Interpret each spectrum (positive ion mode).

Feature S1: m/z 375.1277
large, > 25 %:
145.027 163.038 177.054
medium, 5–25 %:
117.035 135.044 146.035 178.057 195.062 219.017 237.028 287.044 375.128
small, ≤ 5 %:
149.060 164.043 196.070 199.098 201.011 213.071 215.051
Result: No annotation. Retention time: 2.0 min.

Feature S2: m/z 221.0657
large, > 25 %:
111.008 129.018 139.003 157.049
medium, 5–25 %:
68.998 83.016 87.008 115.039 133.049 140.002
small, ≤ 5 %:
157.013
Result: C8H13O7+; most likely C8H12O7 as [M+H]+. No structure assigned. Class: Carboxylic acids and derivatives. Confidence 1.00. Retention time: 0.7 min.
Ranked candidates for C8H12O7 [M+H]+: 2-(2-ethoxy-2-oxoethyl)-2-hydroxybutanedioic acid, CCOC(=O)CC(O)(CC(=O)O)C(=O)O: 40%; Citronensauredimethylester, COC(=O)CC(O)(CC(=O)OC)C(=O)O: 4%; 3-ethoxycarbonyl-3-hydroxypentanedioic acid, CCOC(=O)C(O)(CC(=O)O)CC(=O)O: 3%; none of these: 53%
Fragment ions: 157.049 C7H9O4+ (loss of CH2O2 + H2O); 157.013 C6H5O5+ (loss of C2H8O2); 129.018 C5H5O4+ (loss of C3H8O3); 115.039 C5H7O3+ (loss of C3H6O4); 111.008 C5H3O3+ (loss of C3H10O4); 87.008 C3H3O3+ (loss of C5H10O4); 68.998 C3HO2+ (loss of C5H12O5)

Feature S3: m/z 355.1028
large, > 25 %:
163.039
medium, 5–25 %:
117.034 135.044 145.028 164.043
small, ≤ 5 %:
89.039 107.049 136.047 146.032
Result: [M+H]+ of Chlorogenic Acid (C16H18O9); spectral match. O=C(C=Cc1ccc(O)c(O)c1)OC1CC(O)(C(=O)O)CC(O)C1O The spectrum does not separate it from Cryptochlorogenic acid (O=C(C=Cc1ccc(O)c(O)c1)OC1C(O)CC(O)(C(=O)O)CC1O). Class: Organooxygen compounds. Retention time: 2.1 min.
Fragment ions: 163.039 C9H7O3+ (loss of C7H12O6); 145.028 C9H5O2+; 135.044 C8H7O2+; 117.034 C8H5O+; 107.049 C7H7O+; 89.039 C7H5+

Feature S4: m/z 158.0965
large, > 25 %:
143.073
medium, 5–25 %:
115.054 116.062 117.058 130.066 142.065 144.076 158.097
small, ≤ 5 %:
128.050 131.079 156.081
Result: The ion is C11H12N+. May be an in-source fragment. Confidence 1.00. Retention time: 3.0 min.
Fragment ions: 158.097 C11H12N+ precursor; 143.073 C10H9N+•; 142.065 C10H8N+ (loss of CH4); 130.066 C9H8N+ (loss of C2H4); 128.050 C9H6N+ (loss of C2H6); 115.054 C9H7+ (loss of C2H5N)

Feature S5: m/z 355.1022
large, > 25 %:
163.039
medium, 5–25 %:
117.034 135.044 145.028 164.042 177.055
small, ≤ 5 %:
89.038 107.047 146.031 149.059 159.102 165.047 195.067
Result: [M+H]+ of Chlorogenic Acid (C16H18O9); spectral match. O=C(C=Cc1ccc(O)c(O)c1)OC1CC(O)(C(=O)O)CC(O)C1O Ambiguous: Cryptochlorogenic acid (O=C(C=Cc1ccc(O)c(O)c1)OC1C(O)CC(O)(C(=O)O)CC1O) fits too. Compound class: Organic oxygen compounds > Organooxygen compounds. Retention time: 1.9 min.
Fragment ions: 163.039 C9H7O3+ (loss of C7H12O6); 145.028 C9H5O2+; 135.044 C8H7O2+; 117.034 C8H5O+

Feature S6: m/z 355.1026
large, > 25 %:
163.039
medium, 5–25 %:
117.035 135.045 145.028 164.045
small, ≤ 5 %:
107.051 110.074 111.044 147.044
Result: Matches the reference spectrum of Chlorogenic Acid. Formula C16H18O9, ion [M+H]+, structure O=C(C=Cc1ccc(O)c(O)c1)OC1CC(O)(C(=O)O)CC(O)C1O. The spectrum does not separate it from Cryptochlorogenic acid (O=C(C=Cc1ccc(O)c(O)c1)OC1C(O)CC(O)(C(=O)O)CC1O). Compound class: Organooxygen compounds. Retention time: 3.0 min.
Fragment ions: 163.039 C9H7O3+ (loss of C7H12O6); 145.028 C9H5O2+; 135.045 C8H7O2+

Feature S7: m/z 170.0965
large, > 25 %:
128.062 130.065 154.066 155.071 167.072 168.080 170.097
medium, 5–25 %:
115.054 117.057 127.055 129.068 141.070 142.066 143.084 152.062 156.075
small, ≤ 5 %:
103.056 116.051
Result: The ion is C12H12N+. Confidence 1.00. Retention time: 2.9 min.
Fragment ions: 170.097 C12H12N+ precursor; 154.066 C11H8N+ (loss of CH4); 152.062 C12H8+•; 142.066 C10H8N+ (loss of C2H4); 141.070 C11H9+ (loss of CH3N); 130.065 C9H8N+ (loss of C3H4); 128.062 C10H8+•; 115.054 C9H7+ (loss of C3H5N)

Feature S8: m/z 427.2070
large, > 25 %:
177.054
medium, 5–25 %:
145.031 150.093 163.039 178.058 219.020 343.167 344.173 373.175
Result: C20H31N2O8+; most likely C20H30N2O8 as [M+H]+. No structure assigned. Class: Cinnamic acids and derivatives. Confidence 0.93. Retention time: 2.0 min.
Ranked candidates for C20H30N2O8 [M+H]+: COc1cc(C=CC(=O)NCCCCNCC(=O)C(O)C(O)C(O)CO)ccc1O (in silico): 21%; none of these: 79%
Fragment ions: 373.175 C20H25N2O5+ (loss of 3 H2O); 177.054 C10H9O3+; 163.039 C9H7O3+

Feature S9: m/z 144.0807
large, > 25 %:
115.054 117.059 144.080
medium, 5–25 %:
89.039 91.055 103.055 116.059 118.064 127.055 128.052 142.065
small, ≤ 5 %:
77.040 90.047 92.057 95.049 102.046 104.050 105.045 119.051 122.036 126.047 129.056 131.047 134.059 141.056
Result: The ion is C10H10N+. Class: Indoles and derivatives. Confidence 1.00. Retention time: 1.1 min.
Fragment ions: 144.080 C10H10N+ precursor; 127.055 C10H7+ (loss of NH3); 115.054 C9H7+ (loss of CH3N); 103.055 C8H7+ (loss of C2H3N); 91.055 C7H7+ (loss of C3H3N); 89.039 C7H5+ (loss of C3H5N)

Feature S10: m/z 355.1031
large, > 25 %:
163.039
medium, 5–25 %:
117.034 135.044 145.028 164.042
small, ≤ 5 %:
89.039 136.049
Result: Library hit: Chlorogenic Acid; C16H18O9; [M+H]+; c1c(C=CC(=O)OC2CC(O)(C(=O)O)CC(O)C2O)ccc(O)c1O. The isomer Cryptochlorogenic acid (O=C(C=Cc1ccc(O)c(O)c1)OC1C(O)CC(O)(C(=O)O)CC1O) fits about as well. Compound class: Organic oxygen compounds / Organooxygen compounds. Retention time: 2.1 min.
Fragment ions: 163.039 C9H7O3+ (loss of C7H12O6); 145.028 C9H5O2+; 135.044 C8H7O2+; 117.034 C8H5O+; 89.039 C7H5+

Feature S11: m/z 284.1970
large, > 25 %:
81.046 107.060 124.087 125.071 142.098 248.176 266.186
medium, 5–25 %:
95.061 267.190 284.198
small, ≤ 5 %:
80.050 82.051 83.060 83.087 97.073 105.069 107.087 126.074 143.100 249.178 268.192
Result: C14H26N3O3+; most likely C14H25N3O3 as [M+H]+. No structure assigned. Confidence 1.00. Retention time: 0.9 min.
Ranked candidates for C14H25N3O3 [M+H]+: CCCCCC(O)CC(=O)NC(CO)Cc1cnc[nH]1 (in silico): 7%; CCC(O)CCCCC(=O)NC(CO)Cc1cnc[nH]1 (in silico): 3%; O=C(CCCCCCCO)NC(CO)Cc1cnc[nH]1 (in silico): 3%; none of these: 87%
Fragment ions: 284.198 C14H26N3O3+ precursor; 266.186 C14H24N3O2+ (loss of H2O); 248.176 C14H22N3O+ (loss of 2 H2O); 142.098 C6H12N3O+ (loss of C8H14O2); 125.071 C6H9N2O+ (loss of C8H17NO2); 124.087 C6H10N3+ (loss of C8H16O3); 107.060 C6H7N2+ (loss of C8H19NO3); 95.061 C5H7N2+ (loss of C9H19NO3); 81.046 C4H5N2+

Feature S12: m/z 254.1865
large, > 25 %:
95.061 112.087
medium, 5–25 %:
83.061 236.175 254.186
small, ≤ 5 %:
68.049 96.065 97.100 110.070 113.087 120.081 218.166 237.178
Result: C13H24N3O2+; most likely C13H23N3O2 as [M+H]+. No structure assigned. Class: Fatty Acyls. Confidence 0.96. Retention time: 1.2 min.
Ranked candidates for C13H23N3O2 [M+H]+: CCCCCC(O)CC(=O)NCCc1cnc[nH]1 (in silico): 14%; none of these: 86%
Fragment ions: 254.186 C13H24N3O2+ precursor; 112.087 C5H10N3+ (loss of C8H14O2); 95.061 C5H7N2+ (loss of C8H17NO2); 83.061 C4H7N2+ (loss of C9H17NO2)

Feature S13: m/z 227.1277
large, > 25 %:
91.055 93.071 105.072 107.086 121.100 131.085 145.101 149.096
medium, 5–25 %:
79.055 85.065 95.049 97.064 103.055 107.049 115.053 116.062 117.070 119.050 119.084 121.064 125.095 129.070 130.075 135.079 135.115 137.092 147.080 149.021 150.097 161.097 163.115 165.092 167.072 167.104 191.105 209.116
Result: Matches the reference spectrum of 12-hydroxyjasmonic acid. Formula C12H18O4, ion [M+H]+, structure O=C(O)CC1CCC(=O)C1CC=CCCO. Belongs to Lipids and lipid-like molecules / Fatty Acyls. Retention time: 3.1 min.
Fragment ions: 165.092 C10H13O2+ (loss of C2H6O2); 149.096 C10H13O+ (loss of C2H6O3); 147.080 C10H11O+ (loss of C2H8O3); 145.101 C11H13+ (loss of CH6O4); 131.085 C10H11+ (loss of C2H8O4); 129.070 C10H9+ (loss of C2H10O4); 117.070 C9H9+ (loss of C3H10O4); 116.062 C9H8+•; 107.086 C8H11+ (loss of C4H8O4); 107.049 C7H7O+ (loss of C5H12O3); 103.055 C8H7+ (loss of C4H12O4); 97.064 C6H9O+ (loss of C6H10O3); 95.049 C6H7O+ (loss of C6H12O3); 93.071 C7H9+ (loss of C5H10O4); 85.065 C5H9O+ (loss of C7H10O3)

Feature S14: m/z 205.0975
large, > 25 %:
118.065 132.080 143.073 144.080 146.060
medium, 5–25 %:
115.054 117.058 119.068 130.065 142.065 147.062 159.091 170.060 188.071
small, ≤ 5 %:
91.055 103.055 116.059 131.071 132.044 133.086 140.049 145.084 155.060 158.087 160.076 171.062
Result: Level 2: Tryptophan | C11H12N2O2 | [M+H]+ | NC(Cc1c[nH]c2ccccc12)C(=O)O Isomers are not excluded. Class: Indoles and derivatives. Retention time: 0.8 min.
Fragment ions: 188.071 C11H10NO2+ (loss of NH3); 170.060 C11H8NO+ (loss of H2O + NH3); 159.091 C10H11N2+ tryptophan immonium; 146.060 C9H8NO+ (loss of C2H5NO); 144.080 C10H10N+ (loss of CH3NO2); 143.073 C10H9N+•; 142.065 C10H8N+ (loss of CH5NO2); 132.080 C9H10N+ (loss of C2H3NO2); 130.065 C9H8N+ indolylmethyl (quinolinium); 118.065 C8H8N+ (loss of C3H5NO2); 117.058 C8H7N+•; 115.054 C9H7+ (loss of C2H6N2O2); 91.055 C7H7+ (loss of C4H6N2O2)

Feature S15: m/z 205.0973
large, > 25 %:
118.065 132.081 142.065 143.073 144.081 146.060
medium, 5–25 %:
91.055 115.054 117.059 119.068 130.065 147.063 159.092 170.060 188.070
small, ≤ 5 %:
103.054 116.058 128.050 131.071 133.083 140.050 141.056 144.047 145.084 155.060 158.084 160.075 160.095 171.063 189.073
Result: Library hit: Tryptophan; C11H12N2O2; [M+H]+; NC(Cc1c[nH]c2ccccc12)C(=O)O. Belongs to Organoheterocyclic compounds > Indoles and derivatives. Retention time: 0.8 min.
Fragment ions: 188.070 C11H10NO2+ (loss of NH3); 170.060 C11H8NO+ (loss of H2O + NH3); 159.092 C10H11N2+ tryptophan immonium; 146.060 C9H8NO+ (loss of C2H5NO); 144.081 C10H10N+ (loss of CH3NO2); 143.073 C10H9N+•; 142.065 C10H8N+ (loss of CH5NO2); 132.081 C9H10N+ (loss of C2H3NO2); 130.065 C9H8N+ indolylmethyl (quinolinium); 118.065 C8H8N+ (loss of C3H5NO2); 115.054 C9H7+ (loss of C2H6N2O2); 91.055 C7H7+ (loss of C4H6N2O2)

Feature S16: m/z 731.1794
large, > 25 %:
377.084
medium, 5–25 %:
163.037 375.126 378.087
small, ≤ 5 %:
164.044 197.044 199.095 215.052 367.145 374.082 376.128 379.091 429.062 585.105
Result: The ion is C32H36NaO18+. Class: Organooxygen compounds. Confidence 1.00. Retention time: 2.1 min.
Fragment ions: 377.084 C16H18NaO9+; 375.126 C14H24NaO10+; 163.037 C7H8NaO3+

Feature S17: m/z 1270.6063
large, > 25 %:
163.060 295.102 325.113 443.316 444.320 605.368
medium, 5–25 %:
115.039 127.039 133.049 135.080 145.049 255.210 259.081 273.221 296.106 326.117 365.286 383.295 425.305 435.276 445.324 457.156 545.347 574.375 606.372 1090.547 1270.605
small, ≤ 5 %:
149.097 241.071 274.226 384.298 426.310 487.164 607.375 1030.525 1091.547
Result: The ion is C58H96NO29+. Class: Steroids and steroid derivatives. Confidence 0.95. Retention time: 3.8 min.
Ranked candidates for C58H95NO29 [M+H]+: Esculeoside A, CC(=O)OC1CC(COC2OC(CO)C(O)C(O)C2O)CNC12OC1CC3C4CCC5CC(OC6OC(CO)C(OC7OC(CO)C(O)C(OC8OCC(O)C(O)C8O)C7OC7OC(CO)C(O)C(O)C7O)C(O)C6O)CCC5(C)C4CCC3(C)C1C2C: 30%; CC(=O)OC1C(OC2OC(CO)C(O)C(O)C2O)C(C)CNC12OC1CC3C4CCC5CC(OC6OC(CO)C(OC7OC(CO)C(O)C(OC8OCC(O)C(O)C8O)C7OC7OC(CO)C(O)C(O)C7O)C(O)C6O)CCC5(C)C4CCC3(C)C1C2C: 4%; none of these: 66%
Fragment ions: 1270.605 C58H96NO29+ precursor; 1091.547 C49H87O26+ (loss of C9H9NO3); 1090.547 C45H88NO28+ (loss of C13H8O); 1030.525 C43H84NO26+; 457.156 C17H29O14+; 443.316 C28H43O4+; 425.305 C28H41O3+; 383.295 C26H39O2+; 325.113 C12H21O10+; 295.102 C11H19O9+; 273.221 C19H29O+; 259.081 C11H15O7+; 255.210 C19H27+; 163.060 C6H11O5+; 145.049 C6H9O4+; 135.080 C9H11O+; 133.049 C5H9O4+; 127.039 C6H7O3+; 115.039 C5H7O3+

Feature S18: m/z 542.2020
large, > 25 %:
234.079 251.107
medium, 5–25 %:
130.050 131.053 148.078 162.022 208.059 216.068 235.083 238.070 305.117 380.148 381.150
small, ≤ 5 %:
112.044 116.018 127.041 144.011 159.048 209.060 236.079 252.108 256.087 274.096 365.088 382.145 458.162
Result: C20H36N3O12S+; most likely C20H35N3O12S as [M+H]+. No structure assigned. Class: Carboxylic acids and derivatives. Confidence 0.95. Retention time: 0.6 min.
Fragment ions: 380.148 C14H26N3O7S+ (loss of C6H10O5); 365.088 C17H17O9+ (loss of C3H19N3O3S); 305.117 C12H21N2O5S+; 234.079 C9H16NO4S+; 216.068 C15H8N2+•; 162.022 C5H8NO3S+; 131.053 C6H11OS+; 130.050 C5H8NO3+

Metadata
Source given for the study: food metagenome
MS platform: maXis
Study design: Food and beverage samples (tea, coffee, tomato, meat, milk and yogurt) were profiled by untargeted LC-MS/MS as part of a FoodOmics class project. The design is mainly a survey of food types, with some time-course tomato samples.
Sample metadata: material: tomato; time: Day 1; method: C18 reversed-phase UHPLC, maXis Impact, positive mode; extract: ethanol
Data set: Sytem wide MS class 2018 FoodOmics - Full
